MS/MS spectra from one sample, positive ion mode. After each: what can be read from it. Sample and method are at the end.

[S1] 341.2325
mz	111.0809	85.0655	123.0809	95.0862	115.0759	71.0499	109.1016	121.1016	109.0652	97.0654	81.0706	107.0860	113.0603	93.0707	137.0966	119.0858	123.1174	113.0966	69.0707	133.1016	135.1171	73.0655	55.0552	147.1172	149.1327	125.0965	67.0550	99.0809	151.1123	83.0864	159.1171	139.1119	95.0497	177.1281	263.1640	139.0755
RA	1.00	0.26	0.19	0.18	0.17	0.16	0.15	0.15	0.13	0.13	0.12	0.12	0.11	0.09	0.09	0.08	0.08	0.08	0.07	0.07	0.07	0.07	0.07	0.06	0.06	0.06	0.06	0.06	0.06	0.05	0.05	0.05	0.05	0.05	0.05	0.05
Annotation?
The ion is C19H33O5+. It comes off at 13.8 min.
Annotated peaks: 263.1640 = C16H23O3+ (C3H10O2 lost) | 177.1281 = C12H17O+ (C7H16O4 lost) | 159.1171 = C12H15+ (C7H18O5 lost) | 151.1123 = C10H15O+ (C9H18O4 lost) | 149.1327 = C11H17+ (C8H16O5 lost) | 147.1172 = C11H15+ (C8H18O5 lost) | 139.1119 = C9H15O+ | 139.0755 = C8H11O2+ | 137.0966 = C9H13O+ | 135.1171 = C10H15+ | 133.1016 = C10H13+ | 125.0965 = C8H13O+ | 123.1174 = C9H15+ | 123.0809 = C8H11O+ | 121.1016 = C9H13+ | 119.0858 = C9H11+ | 115.0759 = C6H11O2+ | 113.0966 = C7H13O+ | 113.0603 = C6H9O2+ | 111.0809 = C7H11O+ | 109.1016 = C8H13+ | 109.0652 = C7H9O+ | 107.0860 = C8H11+ | 99.0809 = C6H11O+ | 97.0654 = C6H9O+ | 95.0862 = C7H11+ | 95.0497 = C6H7O+ | 93.0707 = C7H9+ | 85.0655 = C5H9O+ | 83.0864 = C6H11+ | 81.0706 = C6H9+ | 73.0655 = C4H9O+ | 71.0499 = C4H7O+ | 69.0707 = C5H9+ | 67.0550 = C5H7+ | 55.0552 = C4H7+

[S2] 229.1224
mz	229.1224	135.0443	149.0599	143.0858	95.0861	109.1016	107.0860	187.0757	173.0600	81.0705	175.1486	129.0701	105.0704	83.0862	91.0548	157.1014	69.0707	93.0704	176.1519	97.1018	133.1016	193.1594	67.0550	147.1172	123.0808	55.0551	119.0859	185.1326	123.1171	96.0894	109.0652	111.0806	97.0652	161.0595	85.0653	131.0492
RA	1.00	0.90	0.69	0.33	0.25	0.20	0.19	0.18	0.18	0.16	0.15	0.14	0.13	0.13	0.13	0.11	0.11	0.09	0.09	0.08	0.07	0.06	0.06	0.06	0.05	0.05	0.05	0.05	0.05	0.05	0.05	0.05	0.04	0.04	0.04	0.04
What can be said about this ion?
The ion is C15H17O2+. It comes off at 13.8 min.
Annotated peaks: 229.1224 = C15H17O2+ (precursor) | 187.0757 = C12H11O2+ (C3H6 lost) | 185.1326 = C14H17+ (CO2 lost) | 173.0600 = C11H9O2+ (C4H8 lost) | 161.0595 = C10H9O2+ (C5H8 lost) | 157.1014 = C12H13+ (C3H4O2 lost) | 149.0599 = C9H9O2+ (C6H8 lost) | 147.1172 = C11H15+ (C4H2O2 lost) | 143.0858 = C11H11+ (C4H6O2 lost) | 135.0443 = C8H7O2+ (C7H10 lost) | 133.1016 = C10H13+ (C5H4O2 lost) | 131.0492 = C9H7O+ (C6H10O lost) | 129.0701 = C10H9+ (C5H8O2 lost) | 123.0808 = C8H11O+ (C7H6O lost) | 119.0859 = C9H11+ (C6H6O2 lost) | 111.0806 = C7H11O+ (C8H6O lost) | 109.1016 = C8H13+ (C7H4O2 lost) | 109.0652 = C7H9O+ (C8H8O lost) | 107.0860 = C8H11+ (C7H6O2 lost) | 105.0704 = C8H9+ (C7H8O2 lost) | 97.1018 = C7H13+ (C8H4O2 lost) | 97.0652 = C6H9O+ (C9H8O lost) | 95.0861 = C7H11+ (C8H6O2 lost) | 93.0704 = C7H9+ (C8H8O2 lost) | 91.0548 = C7H7+ (C8H10O2 lost) | 85.0653 = C5H9O+ (C10H8O lost) | 83.0862 = C6H11+ (C9H6O2 lost) | 81.0705 = C6H9+ (C9H8O2 lost) | 69.0707 = C5H9+ (C10H8O2 lost) | 67.0550 = C5H7+ (C10H10O2 lost) | 55.0551 = C4H7+ (C11H10O2 lost)

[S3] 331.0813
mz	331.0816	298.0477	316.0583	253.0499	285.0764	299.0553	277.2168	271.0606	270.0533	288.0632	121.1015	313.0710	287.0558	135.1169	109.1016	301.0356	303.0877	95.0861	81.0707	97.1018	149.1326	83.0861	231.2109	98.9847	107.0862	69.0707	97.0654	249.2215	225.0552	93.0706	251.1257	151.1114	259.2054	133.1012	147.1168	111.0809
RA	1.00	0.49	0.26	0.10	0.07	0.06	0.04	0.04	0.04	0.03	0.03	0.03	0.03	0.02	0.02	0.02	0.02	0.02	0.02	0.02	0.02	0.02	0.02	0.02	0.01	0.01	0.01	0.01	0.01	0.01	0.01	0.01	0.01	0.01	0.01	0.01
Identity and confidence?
The ion is C17H15O7+. It comes off at 13.9 min.
Annotated peaks: 331.0816 = C17H15O7+ (precursor) | 316.0583 = C16H12O7+• | 313.0710 = C17H13O6+ (H2O lost) | 303.0877 = C16H15O6+ (CO lost) | 301.0356 = C15H9O7+ (C2H6 lost) | 299.0553 = C16H11O6+ (CH4O lost) | 298.0477 = C16H10O6+• | 287.0558 = C15H11O6+ (C2H4O lost) | 285.0764 = C16H13O5+ (CH2O2 lost) | 271.0606 = C15H11O5+ (C2H4O2 lost) | 253.0499 = C15H9O4+ (C2H6O3 lost) | 81.0707 = C6H9+

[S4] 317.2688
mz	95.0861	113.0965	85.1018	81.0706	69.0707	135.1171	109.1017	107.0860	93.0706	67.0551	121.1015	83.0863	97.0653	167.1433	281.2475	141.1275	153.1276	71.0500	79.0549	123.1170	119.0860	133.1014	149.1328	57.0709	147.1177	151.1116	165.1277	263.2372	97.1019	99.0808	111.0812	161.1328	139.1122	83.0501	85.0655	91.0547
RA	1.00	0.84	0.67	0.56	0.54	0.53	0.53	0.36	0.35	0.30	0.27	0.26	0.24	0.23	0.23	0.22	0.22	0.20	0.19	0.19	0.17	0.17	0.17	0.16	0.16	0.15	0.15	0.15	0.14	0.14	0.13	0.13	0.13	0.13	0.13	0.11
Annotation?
C18H37O4+; most likely C18H36O4 as [M+H]+. No structure assigned. Class: Fatty Acyls. It comes off at 13.9 min.
Candidates for C18H36O4 [M+H]+, with the chance of each: 9,10-Dihydroxystearic acid, CCCCCCCCC(O)C(O)CCCCCCCC(=O)O (0.06) | 11,12-dihydroxyoctadecanoic acid, CCCCCCC(O)C(O)CCCCCCCCCC(=O)O (0.06) | not listed (0.88)
Annotated peaks: 281.2475 = C18H33O2+ (2 H2O lost) | 263.2372 = C18H31O+ (3 H2O lost) | 167.1433 = C11H19O+ (C7H18O3 lost) | 165.1277 = C11H17O+ (C7H20O3 lost) | 161.1328 = C12H17+ (C6H20O4 lost) | 153.1276 = C10H17O+ (C8H20O3 lost) | 151.1116 = C10H15O+ (C8H22O3 lost) | 149.1328 = C11H17+ (C7H20O4 lost) | 147.1177 = C11H15+ (C7H22O4 lost) | 141.1275 = C9H17O+ (C9H20O3 lost) | 139.1122 = C9H15O+ (C9H22O3 lost) | 135.1171 = C10H15+ (C8H22O4 lost) | 133.1014 = C10H13+ (C8H24O4 lost) | 123.1170 = C9H15+ (C9H22O4 lost) | 121.1015 = C9H13+ (C9H24O4 lost) | 119.0860 = C9H11+ (C9H26O4 lost) | 113.0965 = C7H13O+ | 111.0812 = C7H11O+ | 109.1017 = C8H13+ | 107.0860 = C8H11+ | 99.0808 = C6H11O+ | 97.1019 = C7H13+ | 97.0653 = C6H9O+ | 95.0861 = C7H11+ | 93.0706 = C7H9+ | 91.0547 = C7H7+ | 85.1018 = C6H13+ | 85.0655 = C5H9O+ | 83.0863 = C6H11+ | 83.0501 = C5H7O+ | 81.0706 = C6H9+ | 79.0549 = C6H7+ | 71.0500 = C4H7O+ | 69.0707 = C5H9+ | 67.0551 = C5H7+ | 57.0709 = C4H9+

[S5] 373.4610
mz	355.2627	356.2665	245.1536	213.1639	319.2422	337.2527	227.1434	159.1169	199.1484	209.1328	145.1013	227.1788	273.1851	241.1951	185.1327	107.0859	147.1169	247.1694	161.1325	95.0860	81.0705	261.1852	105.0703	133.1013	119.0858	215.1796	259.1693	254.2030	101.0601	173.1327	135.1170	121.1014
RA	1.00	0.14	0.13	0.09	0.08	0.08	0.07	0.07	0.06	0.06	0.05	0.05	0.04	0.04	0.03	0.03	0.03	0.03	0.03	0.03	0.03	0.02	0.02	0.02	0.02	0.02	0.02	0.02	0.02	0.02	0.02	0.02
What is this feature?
Not annotated. It comes off at 13.9 min.

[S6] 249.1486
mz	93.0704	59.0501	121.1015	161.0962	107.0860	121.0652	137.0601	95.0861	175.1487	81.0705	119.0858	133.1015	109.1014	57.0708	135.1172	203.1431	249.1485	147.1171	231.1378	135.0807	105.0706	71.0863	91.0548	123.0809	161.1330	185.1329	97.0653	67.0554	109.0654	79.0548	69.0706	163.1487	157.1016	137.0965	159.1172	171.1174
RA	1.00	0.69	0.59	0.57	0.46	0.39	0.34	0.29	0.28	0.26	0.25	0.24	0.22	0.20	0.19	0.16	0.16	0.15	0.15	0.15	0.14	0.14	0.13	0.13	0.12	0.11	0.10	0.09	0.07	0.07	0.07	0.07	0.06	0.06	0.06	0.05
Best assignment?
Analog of 2-(cyclohex-1-en-1-yl)-2-(4-methoxyphenyl)acetic acid (COc1ccc(C(C(=O)O)C2=CCCCC2)cc1); mass difference +2.0157, +H2. 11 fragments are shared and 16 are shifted. Formula C15H20O3, [M+H]+. The link is tentative. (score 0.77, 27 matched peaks). It comes off at 13.9 min.
Annotated peaks: 249.1485 = C15H21O3+ (precursor) | 203.1431 = C14H19O+ (CH2O2 lost) | 175.1487 = C13H19+ (C2H2O3 lost) | 161.1330 = C12H17+ (C3H4O3 lost) | 161.0962 = C11H13O+ (C4H8O2 lost) | 159.1172 = C12H15+ (C3H6O3 lost) | 147.1171 = C11H15+ (C4H6O3 lost) | 137.0965 = C9H13O+ (C6H8O2 lost) | 137.0601 = C8H9O2+ (C7H12O lost) | 135.0807 = C9H11O+ (C6H10O2 lost) | 133.1015 = C10H13+ (C5H8O3 lost) | 123.0809 = C8H11O+ (C7H10O2 lost) | 121.1015 = C9H13+ (C6H8O3 lost) | 121.0652 = C8H9O+ (C7H12O2 lost) | 119.0858 = C9H11+ (C6H10O3 lost) | 109.1014 = C8H13+ (C7H8O3 lost) | 109.0654 = C7H9O+ (C8H12O2 lost) | 107.0860 = C8H11+ (C7H10O3 lost) | 105.0706 = C8H9+ (C7H12O3 lost) | 97.0653 = C6H9O+ (C9H12O2 lost) | 95.0861 = C7H11+ (C8H10O3 lost) | 93.0704 = C7H9+ (C8H12O3 lost) | 91.0548 = C7H7+ (C8H14O3 lost) | 81.0705 = C6H9+ (C9H12O3 lost) | 79.0548 = C6H7+ (C9H14O3 lost) | 71.0863 = C5H11+ (C10H10O3 lost) | 69.0706 = C5H9+ (C10H12O3 lost) | 67.0554 = C5H7+ (C10H14O3 lost) | 59.0501 = C3H7O+ (C12H14O2 lost) | 57.0708 = C4H9+ (C11H12O3 lost)

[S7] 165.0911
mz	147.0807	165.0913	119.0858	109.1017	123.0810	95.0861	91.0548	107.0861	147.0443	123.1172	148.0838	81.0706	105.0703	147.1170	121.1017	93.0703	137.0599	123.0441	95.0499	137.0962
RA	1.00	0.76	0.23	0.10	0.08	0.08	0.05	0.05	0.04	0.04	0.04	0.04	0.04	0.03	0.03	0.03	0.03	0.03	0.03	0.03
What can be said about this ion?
The ion is C10H13O2+. It comes off at 14.0 min.
Annotated peaks: 165.0913 = C10H13O2+ (precursor) | 147.0807 = C10H11O+ (H2O lost) | 123.0810 = C8H11O+ (C2H2O lost) | 119.0858 = C9H11+ (CH2O2 lost) | 109.1017 = C8H13+ (C2O2 lost) | 107.0861 = C8H11+ (C2H2O2 lost) | 95.0861 = C7H11+ (C3H2O2 lost) | 91.0548 = C7H7+ (C3H6O2 lost)

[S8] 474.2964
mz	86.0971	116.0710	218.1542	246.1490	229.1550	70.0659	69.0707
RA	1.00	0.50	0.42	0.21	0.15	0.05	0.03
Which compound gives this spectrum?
The ion is C26H40N3O5+. Class: Carboxylic acids and derivatives. It comes off at 14.0 min.
Annotated peaks: 246.1490 = C15H20NO2+ | 229.1550 = C11H21N2O3+ | 218.1542 = C14H20NO+ | 116.0710 = C5H10NO2+ | 86.0971 = C5H12N+ | 70.0659 = C4H8N+

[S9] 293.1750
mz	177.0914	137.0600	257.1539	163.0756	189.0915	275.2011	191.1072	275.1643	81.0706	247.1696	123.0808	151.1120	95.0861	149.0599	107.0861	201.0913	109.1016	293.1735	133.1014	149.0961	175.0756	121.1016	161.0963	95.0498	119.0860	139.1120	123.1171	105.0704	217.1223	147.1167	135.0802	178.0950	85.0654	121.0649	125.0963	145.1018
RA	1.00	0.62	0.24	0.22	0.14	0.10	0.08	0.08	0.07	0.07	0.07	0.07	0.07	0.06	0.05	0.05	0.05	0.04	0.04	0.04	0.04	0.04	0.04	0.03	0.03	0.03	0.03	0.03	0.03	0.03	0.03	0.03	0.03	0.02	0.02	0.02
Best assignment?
The ion is C17H25O4+. It comes off at 14.1 min.
Annotated peaks: 293.1735 = C17H25O4+ (precursor) | 275.1643 = C17H23O3+ (H2O lost) | 257.1539 = C17H21O2+ (2 H2O lost) | 247.1696 = C16H23O2+ (CH2O2 lost) | 191.1072 = C12H15O2+ (C5H10O2 lost) | 189.0915 = C12H13O2+ (C5H12O2 lost) | 177.0914 = C11H13O2+ (C6H12O2 lost) | 175.0756 = C11H11O2+ (C6H14O2 lost) | 163.0756 = C10H11O2+ (C7H14O2 lost) | 151.1120 = C10H15O+ (C7H10O3 lost) | 149.0961 = C10H13O+ (C7H12O3 lost) | 149.0599 = C9H9O2+ (C8H16O2 lost) | 137.0600 = C8H9O2+ (C9H16O2 lost) | 133.1014 = C10H13+ (C7H12O4 lost) | 123.0808 = C8H11O+ (C9H14O3 lost) | 121.1016 = C9H13+ (C8H12O4 lost) | 109.1016 = C8H13+ (C9H12O4 lost) | 107.0861 = C8H11+ (C9H14O4 lost) | 95.0861 = C7H11+ (C10H14O4 lost) | 81.0706 = C6H9+

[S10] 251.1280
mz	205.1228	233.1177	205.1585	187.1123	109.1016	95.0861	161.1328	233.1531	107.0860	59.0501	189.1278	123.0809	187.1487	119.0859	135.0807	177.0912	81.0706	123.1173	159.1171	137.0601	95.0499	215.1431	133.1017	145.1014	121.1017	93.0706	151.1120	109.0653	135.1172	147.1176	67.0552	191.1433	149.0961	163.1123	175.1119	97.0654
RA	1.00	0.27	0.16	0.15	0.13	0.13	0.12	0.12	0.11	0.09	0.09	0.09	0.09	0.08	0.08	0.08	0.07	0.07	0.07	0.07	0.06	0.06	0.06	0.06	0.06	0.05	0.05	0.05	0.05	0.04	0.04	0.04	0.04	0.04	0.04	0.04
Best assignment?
Level 3: related to the [M+H]+ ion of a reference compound, CC(C(=O)O)=C1CCC2(C)CCC(O)C(C)C2C1=O, with -CH4 (-16.0313 Da). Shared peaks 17, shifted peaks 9. So [M+H]+ of C14H18O4. The formula is firmer than the structure. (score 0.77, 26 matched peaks). It comes off at 14.1 min.
Annotated peaks: 233.1177 = C14H17O3+ (H2O lost) | 205.1228 = C13H17O2+ (CH2O2 lost) | 189.1278 = C13H17O+ (CH2O3 lost) | 187.1123 = C13H15O+ (CH2O2 + H2O lost) | 175.1119 = C12H15O+ (C2H4O3 lost) | 161.1328 = C12H17+ (C2H2O4 lost) | 159.1171 = C12H15+ (C2H4O4 lost) | 149.0961 = C10H13O+ (C4H6O3 lost) | 147.1176 = C11H15+ (C3H4O4 lost) | 145.1014 = C11H13+ (C3H6O4 lost) | 135.1172 = C10H15+ (C4H4O4 lost) | 133.1017 = C10H13+ (C4H6O4 lost) | 123.0809 = C8H11O+ (C6H8O3 lost) | 121.1017 = C9H13+ (C5H6O4 lost) | 119.0859 = C9H11+ (C5H8O4 lost) | 109.1016 = C8H13+ (C6H6O4 lost) | 109.0653 = C7H9O+ (C7H10O3 lost) | 107.0860 = C8H11+ (C6H8O4 lost) | 97.0654 = C6H9O+ (C8H10O3 lost) | 95.0861 = C7H11+ (C7H8O4 lost) | 95.0499 = C6H7O+ (C8H12O3 lost) | 93.0706 = C7H9+ (C7H10O4 lost) | 81.0706 = C6H9+ (C8H10O4 lost) | 67.0552 = C5H7+ (C9H12O4 lost)

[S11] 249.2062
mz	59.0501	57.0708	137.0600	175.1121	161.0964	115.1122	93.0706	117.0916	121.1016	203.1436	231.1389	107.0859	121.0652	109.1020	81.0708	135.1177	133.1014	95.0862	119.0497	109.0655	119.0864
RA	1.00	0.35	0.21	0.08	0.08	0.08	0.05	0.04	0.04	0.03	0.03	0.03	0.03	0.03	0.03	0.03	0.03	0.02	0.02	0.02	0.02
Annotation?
C13H29O4+; most likely C13H28O4 as [M+H]+. No structure assigned. Class: Organooxygen compounds. It comes off at 14.1 min.
Annotated peaks: 117.0916 = C6H13O2+ (C7H16O2 lost) | 115.1122 = C7H15O+ (C6H14O3 lost) | 93.0706 = C7H9+ (C6H20O4 lost) | 59.0501 = C3H7O+ (C10H22O3 lost) | 57.0708 = C4H9+ (C9H20O4 lost)

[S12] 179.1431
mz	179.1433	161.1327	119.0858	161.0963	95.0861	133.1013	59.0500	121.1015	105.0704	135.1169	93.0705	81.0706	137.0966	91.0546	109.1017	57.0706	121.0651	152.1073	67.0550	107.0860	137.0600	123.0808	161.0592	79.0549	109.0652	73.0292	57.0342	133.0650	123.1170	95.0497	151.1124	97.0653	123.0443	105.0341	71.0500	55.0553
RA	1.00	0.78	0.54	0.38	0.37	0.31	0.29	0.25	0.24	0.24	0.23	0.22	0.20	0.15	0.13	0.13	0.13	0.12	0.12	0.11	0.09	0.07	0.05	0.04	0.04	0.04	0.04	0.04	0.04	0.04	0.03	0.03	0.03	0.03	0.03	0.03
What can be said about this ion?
The ion is C12H19O+. It comes off at 14.1 min.
Annotated peaks: 179.1433 = C12H19O+ (precursor) | 161.1327 = C12H17+ (H2O lost) | 151.1124 = C10H15O+ (C2H4 lost) | 137.0966 = C9H13O+ (C3H6 lost) | 135.1169 = C10H15+ (C2H4O lost) | 133.1013 = C10H13+ (C2H6O lost) | 123.1170 = C9H15+ (C3H4O lost) | 123.0808 = C8H11O+ (C4H8 lost) | 121.1015 = C9H13+ (C3H6O lost) | 121.0651 = C8H9O+ (C4H10 lost) | 119.0858 = C9H11+ (C3H8O lost) | 109.1017 = C8H13+ (C4H6O lost) | 109.0652 = C7H9O+ (C5H10 lost) | 107.0860 = C8H11+ (C4H8O lost) | 105.0704 = C8H9+ (C4H10O lost) | 97.0653 = C6H9O+ (C6H10 lost) | 95.0861 = C7H11+ (C5H8O lost) | 95.0497 = C6H7O+ (C6H12 lost) | 93.0705 = C7H9+ (C5H10O lost) | 91.0546 = C7H7+ (C5H12O lost) | 81.0706 = C6H9+ (C6H10O lost) | 79.0549 = C6H7+ (C6H12O lost) | 67.0550 = C5H7+ (C7H12O lost) | 59.0500 = C3H7O+ (C9H12 lost) | 57.0706 = C4H9+ (C8H10O lost) | 57.0342 = C3H5O+ (C9H14 lost)

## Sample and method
Organism: Mus musculus
Instrument: Q-Exactive
Study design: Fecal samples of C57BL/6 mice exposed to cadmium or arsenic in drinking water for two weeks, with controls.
Medium: drinking water
Time: 2 weeks exposure
Material: feces
Strain: C57BL/6
Method: nanoLC Q-Exactive positive DDA
Title: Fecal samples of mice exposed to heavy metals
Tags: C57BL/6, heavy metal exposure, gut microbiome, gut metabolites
